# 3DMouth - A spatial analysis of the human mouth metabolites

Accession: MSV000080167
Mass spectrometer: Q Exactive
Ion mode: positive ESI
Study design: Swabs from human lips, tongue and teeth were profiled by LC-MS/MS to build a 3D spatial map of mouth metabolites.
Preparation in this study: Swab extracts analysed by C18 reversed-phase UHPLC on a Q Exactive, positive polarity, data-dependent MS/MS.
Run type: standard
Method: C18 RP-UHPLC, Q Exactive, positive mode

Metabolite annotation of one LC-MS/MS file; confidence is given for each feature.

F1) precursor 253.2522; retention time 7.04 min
strong (>30%): 219.214 [C16H27+ loss of CH6O] 135.117 [C10H15+ loss of C7H18O] 123.117 [C9H15+ loss of C8H18O] 121.101 [C9H13+ loss of C8H20O] 109.101 [C8H13+ loss of C9H20O] 97.102 [C7H13+ loss of C10H20O] 95.086 [C7H11+ loss of C10H22O] 83.086 [C6H11+ loss of C11H22O] 81.070 [C6H9+ loss of C11H24O]
medium (5-30%): 213.036 149.134 141.129 [C9H17O+ loss of C8H16] 137.134 [C10H17+ loss of C7H16O] 111.118 [C8H15+ loss of C9H18O] 107.087 [C8H11+ loss of C9H22O] 103.076 99.082 [C6H11O+ loss of C11H22] 85.102 [C6H13+ loss of C11H20O]
Assignment: Ion formula C17H33O+; adduct and structure open. Another ion of the same compound would help confirm this. Estimated probability 0.98.

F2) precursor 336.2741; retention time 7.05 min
strong (>30%): 151.096 [C6H15O4+ loss of C11H23NO] 133.086 89.060 85.103 [C6H13+]
medium (5-30%): 331.219 297.243 291.257 179.094 161.070 107.072 [C4H11O3+] 90.064
weak (<5%): 319.252 313.208 165.021 161.082 [C7H13O4+ loss of C10H25NO] 152.100 95.087 83.087 [C6H11+]
Assignment: Ion C17H38NO5+, likely [M+NH4]+ of C17H34O5; structure open. Class: Carboxylic acids and derivatives. Estimated probability 0.99.
Structure candidates for C17H34O5 [M+NH4]+, most likely first: CCCCCCCCCCOCCOCCOCCOC=O (in silico): 17%; other: 83%

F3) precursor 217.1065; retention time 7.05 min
strong (>30%): 217.106 [precursor] 173.081 [C8H13O4+ loss of C2H4O] 155.070 [C8H11O3+ loss of C2H6O2] 111.044 [C6H7O2+ loss of C4H10O3]
medium (5-30%): 199.096 [C10H15O4+ loss of H2O] 174.084 172.133 156.076 129.055 [C6H9O3+ loss of C4H8O2] 127.076 [C7H11O2+ loss of C3H6O3] 112.049 101.060 [C5H9O2+ loss of C5H8O3] 89.060 [C4H9O2+ loss of C6H8O3] 83.050 [C5H7O+ loss of C5H10O4]
weak (<5%): 126.129 87.046 [C4H7O2+ loss of C6H10O3] 83.087 81.071
Assignment: Ion formula C10H17O5+; adduct and structure open. May be an in-source fragment. Estimated probability 0.99.

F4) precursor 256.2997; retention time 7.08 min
strong (>30%): 256.299 [precursor]
medium (5-30%): 144.175 [C9H22N+ loss of C8H16]
weak (<5%): 239.236 186.221 [C12H28N+ loss of C5H10] 145.178 140.068 95.086
Assignment: Ion formula C17H38N+; adduct and structure open. Class: Organonitrogen compounds. Estimated probability 1.00.

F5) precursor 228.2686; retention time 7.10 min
strong (>30%): 228.268 [precursor]
medium (5-30%): 116.144 [C7H18N+ loss of C8H16]
weak (<5%): 144.176 117.147 109.102 95.087 85.102 84.090 83.087
Assignment: Ion formula C15H34N+; adduct and structure open. Class: Organonitrogen compounds. Estimated probability 0.98.

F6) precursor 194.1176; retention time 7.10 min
strong (>30%): 194.117 [precursor] 135.044 [C8H7O2+ loss of C3H9N]
medium (5-30%): 136.049 89.060
weak (<5%): 149.963 133.087 131.976 114.129 113.965 107.049 [C7H7O+ loss of C4H9NO] 83.087
Assignment: Ion formula C11H16NO2+; adduct and structure open. Estimated probability 0.99.

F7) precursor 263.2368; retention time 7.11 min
strong (>30%): 263.236 [precursor] 245.226 [C18H29+ loss of H2O] 135.117 [C10H15+ loss of C8H16O] 121.101 [C9H13+ loss of C9H18O] 109.102 [C8H13+ loss of C10H18O] 95.086 [C7H11+ loss of C11H20O] 81.070 [C6H9+ loss of C12H22O]
medium (5-30%): 165.166 [C12H21+ loss of C6H10O] 163.149 [C12H19+ loss of C6H12O] 161.134 [C12H17+ loss of C6H14O] 149.135 [C11H17+ loss of C7H14O] 147.118 [C11H15+ loss of C7H16O] 133.103 [C10H13+ loss of C8H18O] 123.118 [C9H15+ loss of C9H16O] 119.087 [C9H11+ loss of C9H20O] 107.087 [C8H11+ loss of C10H20O] 93.071 [C7H9+ loss of C11H22O] 83.087 [C6H11+ loss of C12H20O]
Assignment: Ion formula C18H31O+; adduct and structure open. Class: Fatty Acyls. Estimated probability 1.00.

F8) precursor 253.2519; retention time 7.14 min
strong (>30%): 253.252 [precursor] 123.118 [C9H15+ loss of C8H18O] 109.101 [C8H13+ loss of C9H20O] 97.103 [C7H13+ loss of C10H20O] 95.086 [C7H11+ loss of C10H22O] 85.102 [C6H13+ loss of C11H20O] 83.086 [C6H11+ loss of C11H22O] 81.070 [C6H9+ loss of C11H24O]
medium (5-30%): 214.220 213.040 155.145 [C10H19O+ loss of C7H14] 141.129 [C9H17O+ loss of C8H16] 137.134 [C10H17+ loss of C7H16O] 135.118 [C10H15+ loss of C7H18O] 121.103 [C9H13+ loss of C8H20O] 111.118 [C8H15+ loss of C9H18O] 103.077 89.061
Assignment: Ion formula C17H33O+; adduct and structure open. Another ion of the same compound would help confirm this. Estimated probability 0.92.

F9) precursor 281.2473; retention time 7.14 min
strong (>30%): 123.118 [C9H15+ loss of C9H18O2] 109.101 [C8H13+ loss of C10H20O2] 97.102 [C7H13+ loss of C11H20O2] 95.086 [C7H11+ loss of C11H22O2] 83.086 [C6H11+ loss of C12H22O2] 81.070 [C6H9+]
medium (5-30%): 245.226 [C18H29+ loss of 2 H2O] 219.080 155.143 [C10H19O+ loss of C8H14O] 141.127 [C9H17O+ loss of C9H16O] 137.134 [C10H17+ loss of C8H16O2] 135.119 [C10H15+ loss of C8H18O2] 133.101 [C10H13+ loss of C8H20O2] 121.103 [C9H13+ loss of C9H20O2] 111.117 [C8H15+ loss of C10H18O2] 107.086 [C8H11+ loss of C10H22O2] 93.071 [C7H9+ loss of C11H24O2] 85.102 [C6H13+ loss of C12H20O2]
Assignment: Ion formula C18H33O2+; adduct and structure open. Class: Fatty Acyls. Estimated probability 1.00.

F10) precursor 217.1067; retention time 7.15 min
strong (>30%): 217.106 [precursor] 173.081 [C8H13O4+ loss of C2H4O] 155.070 [C8H11O3+ loss of C2H6O2] 129.055 [C6H9O3+ loss of C4H8O2] 111.044 [C6H7O2+ loss of C4H10O3]
medium (5-30%): 199.096 [C10H15O4+ loss of H2O] 174.084 172.133 156.074 126.128 101.061 [C5H9O2+ loss of C5H8O3] 89.061 [C4H9O2+ loss of C6H8O3] 83.050 [C5H7O+ loss of C5H10O4]
weak (<5%): 127.077 [C7H11O2+ loss of C3H6O3] 112.049 87.045 81.071 [C6H9+ loss of C4H8O5] 80.949
Assignment: Ion formula C10H17O5+; adduct and structure open. May be an in-source fragment. Estimated probability 0.99.

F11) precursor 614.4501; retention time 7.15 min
strong (>30%): 133.088 [C6H13O3+] 89.060 [C4H9O2+]
medium (5-30%): 614.458 526.786 415.260 343.227 221.141 [C10H21O5+] 205.109 [C9H17O5+] 177.114 [C8H17O4+] 90.978 85.102 [C6H13+]
Assignment: Ion C30H64NO11+, likely [M+NH4]+ of C30H60O11; structure open. Class: Carboxylic acids and derivatives. Estimated probability 0.94.
Structure candidates for C30H60O11 [M+NH4]+, most likely first: CCCCCCCCCCCOCCOCCOCCOCCOCCOCCOCCOCCOCCC(=O)O (in silico): 11%; CCCCCCCCCCCC(=O)OCCOCCOCCOCCOCCOCCOCCOCCOCCO: 6%; CCCCCCCCCCCOCCOCCOCCOCCOCCOCCOCCOCCOCC(=O)OC (in silico): 6%; other: 77%

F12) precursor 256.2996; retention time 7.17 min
strong (>30%): 256.299 [precursor]
medium (5-30%): 144.175 [C9H22N+ loss of C8H16]
weak (<5%): 239.237 186.221 [C12H28N+ loss of C5H10] 145.178 140.070 95.086
Assignment: Ion formula C17H38N+; adduct and structure open. Class: Organonitrogen compounds. Estimated probability 1.00.

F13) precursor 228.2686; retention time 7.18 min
strong (>30%): 228.268 [precursor]
medium (5-30%): 116.144 [C7H18N+ loss of C8H16]
weak (<5%): 144.176 117.148 85.102 83.087
Assignment: Ion formula C15H34N+; adduct and structure open. Class: Organonitrogen compounds. Estimated probability 0.98.

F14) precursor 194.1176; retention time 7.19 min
strong (>30%): 194.117 [precursor] 135.044 [C8H7O2+ loss of C3H9N]
medium (5-30%): 136.047
weak (<5%): 149.963 133.087 131.976 114.129 113.965 107.051 [C7H7O+ loss of C4H9NO] 89.061 83.087
Assignment: Ion formula C11H16NO2+; adduct and structure open. Estimated probability 0.99.

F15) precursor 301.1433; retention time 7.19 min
strong (>30%): 301.144 [precursor] 97.103 [C7H13+] 95.086 [C7H11+] 83.087 [C6H11+] 81.071 [C6H9+]
medium (5-30%): 264.243 256.231 246.233 133.102 [C10H13+ loss of C6H9NaO4] 123.118 [C9H15+ loss of C7H7NaO4] 121.102 [C9H13+ loss of C7H9NaO4] 111.118 [C8H15+ loss of C8H7NaO4] 110.105 109.102 [C8H13+ loss of C8H9NaO4] 107.087 [C8H11+ loss of C8H11NaO4] 96.090 84.090 82.074
Assignment: Ion C16H22NaO4+, likely [M+Na]+ of C16H22O4; structure open. Class: Benzene and substituted derivatives. Another ion of the same compound would help confirm this. Estimated probability 0.91.

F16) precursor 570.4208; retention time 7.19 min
strong (>30%): 133.086 [C6H13O3+] 89.060 [C4H9O2+]
medium (5-30%): 570.428 [precursor] 371.234 177.115 117.092 [C6H13O2+] 85.103 [C6H13+]
weak (<5%): 553.229 415.265 323.034 179.960 177.100 134.090
Assignment: Ion formula C28H60NO10+; adduct and structure open. Class: Carboxylic acids and derivatives. Estimated probability 0.96.

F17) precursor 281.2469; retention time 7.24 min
strong (>30%): 219.076 123.117 [C9H15+ loss of C9H18O2] 109.101 [C8H13+ loss of C10H20O2] 97.102 [C7H13+ loss of C11H20O2] 95.086 [C7H11+ loss of C11H22O2] 83.087 [C6H11+ loss of C12H22O2] 81.070 [C6H9+]
medium (5-30%): 263.237 [C18H31O+ loss of H2O] 245.226 [C18H29+ loss of 2 H2O] 149.132 [C11H17+ loss of C7H16O2] 147.117 [C11H15+ loss of C7H18O2] 137.132 [C10H17+ loss of C8H16O2] 135.117 [C10H15+ loss of C8H18O2] 121.103 [C9H13+ loss of C9H20O2] 111.118 [C8H15+ loss of C10H18O2] 107.086 [C8H11+ loss of C10H22O2] 93.070 [C7H9+ loss of C11H24O2] 85.102 [C6H13+ loss of C12H20O2]
Assignment: Ion formula C18H33O2+; adduct and structure open. Class: Fatty Acyls. Estimated probability 1.00.

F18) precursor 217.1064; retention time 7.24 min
strong (>30%): 217.106 [precursor] 173.081 [C8H13O4+ loss of C2H4O] 155.070 [C8H11O3+ loss of C2H6O2] 111.044 [C6H7O2+ loss of C4H10O3]
medium (5-30%): 199.096 [C10H15O4+ loss of H2O] 174.084 172.133 156.076 129.055 [C6H9O3+ loss of C4H8O2] 127.075 [C7H11O2+ loss of C3H6O3] 126.129 101.060 [C5H9O2+ loss of C5H8O3] 89.060 [C4H9O2+ loss of C6H8O3] 83.050 [C5H7O+ loss of C5H10O4]
weak (<5%): 112.049 83.087 [C6H11+ loss of C4H6O5] 81.071 [C6H9+ loss of C4H8O5] 80.949
Assignment: Ion formula C10H17O5+; adduct and structure open. May be an in-source fragment. Estimated probability 0.99.

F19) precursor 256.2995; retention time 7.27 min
strong (>30%): 256.299 [precursor]
medium (5-30%): 144.175 [C9H22N+ loss of C8H16]
weak (<5%): 186.222 [C12H28N+ loss of C5H10] 145.178 140.068
Assignment: Ion formula C17H38N+; adduct and structure open. Class: Organonitrogen compounds. Estimated probability 1.00.

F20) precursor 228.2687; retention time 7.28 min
strong (>30%): 228.268 [precursor]
medium (5-30%): 116.144 [C7H18N+ loss of C8H16]
weak (<5%): 144.176 117.147 109.103 85.103 83.087
Assignment: Ion formula C15H34N+; adduct and structure open. Class: Organonitrogen compounds. Estimated probability 0.98.

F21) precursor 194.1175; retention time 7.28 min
strong (>30%): 194.117 [precursor] 135.046 [C8H7O2+ loss of C3H9N]
medium (5-30%): 136.047 89.061
weak (<5%): 131.976 114.129 113.965 107.049 [C7H7O+ loss of C4H9NO]
Assignment: Ion formula C11H16NO2+; adduct and structure open. Estimated probability 0.99.

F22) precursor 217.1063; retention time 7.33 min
strong (>30%): 217.106 [precursor] 173.081 [C8H13O4+ loss of C2H4O] 155.070 [C8H11O3+ loss of C2H6O2] 111.044 [C6H7O2+ loss of C4H10O3]
medium (5-30%): 199.096 [C10H15O4+ loss of H2O] 174.084 172.133 156.074 129.055 [C6H9O3+ loss of C4H8O2] 126.128 101.060 [C5H9O2+ loss of C5H8O3] 89.061 [C4H9O2+ loss of C6H8O3] 83.050 [C5H7O+ loss of C5H10O4]
weak (<5%): 127.077 [C7H11O2+ loss of C3H6O3] 112.049 87.045 83.087 [C6H11+ loss of C4H6O5] 81.071
Assignment: Ion formula C10H17O5+; adduct and structure open. May be an in-source fragment. Estimated probability 0.99.

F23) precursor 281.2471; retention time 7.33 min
strong (>30%): 219.076 123.117 [C9H15+ loss of C9H18O2] 109.101 [C8H13+ loss of C10H20O2] 97.102 [C7H13+ loss of C11H20O2] 95.086 [C7H11+ loss of C11H22O2] 83.086 [C6H11+ loss of C12H22O2] 81.070 [C6H9+]
medium (5-30%): 263.237 [C18H31O+ loss of H2O] 245.226 [C18H29+ loss of 2 H2O] 149.132 [C11H17+ loss of C7H16O2] 135.117 [C10H15+ loss of C8H18O2] 133.101 [C10H13+ loss of C8H20O2] 121.101 [C9H13+ loss of C9H20O2] 111.117 [C8H15+ loss of C10H18O2] 107.086 [C8H11+ loss of C10H22O2] 93.070 [C7H9+ loss of C11H24O2] 89.061 85.102 [C6H13+ loss of C12H20O2]
Assignment: Ion formula C18H33O2+; adduct and structure open. Class: Fatty Acyls. Estimated probability 1.00.

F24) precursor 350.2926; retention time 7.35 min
strong (>30%): 151.096 [C6H15O4+ loss of C12H25NO] 89.060
medium (5-30%): 305.273 [C17H37O4+ loss of CH3NO] 179.094 [C7H15O5+ loss of C11H25N] 161.082 [C7H13O4+ loss of C11H27NO] 152.101 133.086 85.103 [C6H13+]
weak (<5%): 333.270 321.027 287.239 257.003 177.114 107.071 97.066 95.087 [C7H11+] 90.978 81.071
Assignment: Ion C18H40NO5+, likely [M+NH4]+ of C18H36O5; structure open. Estimated probability 0.97.
Structure candidates for C18H36O5 [M+NH4]+, most likely first: CCCCCCCCCCCOCCOCCOCCOC=O (in silico): 15%; other: 85%

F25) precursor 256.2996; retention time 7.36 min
strong (>30%): 256.299 [precursor]
medium (5-30%): 144.175 [C9H22N+ loss of C8H16]
weak (<5%): 145.178 140.068
Assignment: Ion formula C17H38N+; adduct and structure open. Class: Organonitrogen compounds. Estimated probability 1.00.

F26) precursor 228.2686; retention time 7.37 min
strong (>30%): 228.268 [precursor]
medium (5-30%): 116.144 [C7H18N+ loss of C8H16]
weak (<5%): 144.176 117.147 95.087 85.103 83.087 81.071
Assignment: Ion formula C15H34N+; adduct and structure open. Class: Organonitrogen compounds. Estimated probability 0.98.

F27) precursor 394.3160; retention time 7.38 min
strong (>30%): 349.294 [C19H41O5+ loss of CH3NO] 195.122 [C8H19O5+ loss of C12H25NO] 133.088 [C6H13O3+] 89.060 [C4H9O2+]
medium (5-30%): 350.298 196.129 177.112 [C8H17O4+] 151.098 [C6H15O4+] 151.031 150.029 149.025 107.071 [C4H11O3+] 85.102 [C6H13+]
weak (<5%): 243.236 223.120 205.110 90.064
Assignment: Ion C20H44NO6+, likely [M+NH4]+ of C20H40O6; structure open. Class: Carboxylic acids and derivatives. Estimated probability 0.91.
Structure candidates for C20H40O6 [M+NH4]+, most likely first: CCCCCCCCCCCOCCOCCOCCOCCOC=O (in silico): 11%; CCCCCCCCC=COCCOCCOCCOCCOCCO (in silico): 3%; other: 86%

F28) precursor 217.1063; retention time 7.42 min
strong (>30%): 217.106 [precursor] 173.081 [C8H13O4+ loss of C2H4O] 155.070 [C8H11O3+ loss of C2H6O2] 129.055 [C6H9O3+ loss of C4H8O2] 111.044 [C6H7O2+ loss of C4H10O3]
medium (5-30%): 199.099 [C10H15O4+ loss of H2O] 174.084 172.136 156.073 127.075 [C7H11O2+ loss of C3H6O3] 101.060 [C5H9O2+ loss of C5H8O3] 89.061 [C4H9O2+ loss of C6H8O3] 83.050 [C5H7O+ loss of C5H10O4] 80.949
weak (<5%): 126.129 85.066 82.946 81.071
Assignment: Ion formula C10H17O5+; adduct and structure open. Estimated probability 0.99.

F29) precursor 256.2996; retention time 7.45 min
strong (>30%): 256.299 [precursor]
medium (5-30%): 144.175 [C9H22N+ loss of C8H16]
weak (<5%): 186.221 [C12H28N+ loss of C5H10] 145.178 140.068
Assignment: Ion formula C17H38N+; adduct and structure open. Class: Organonitrogen compounds. Estimated probability 1.00.
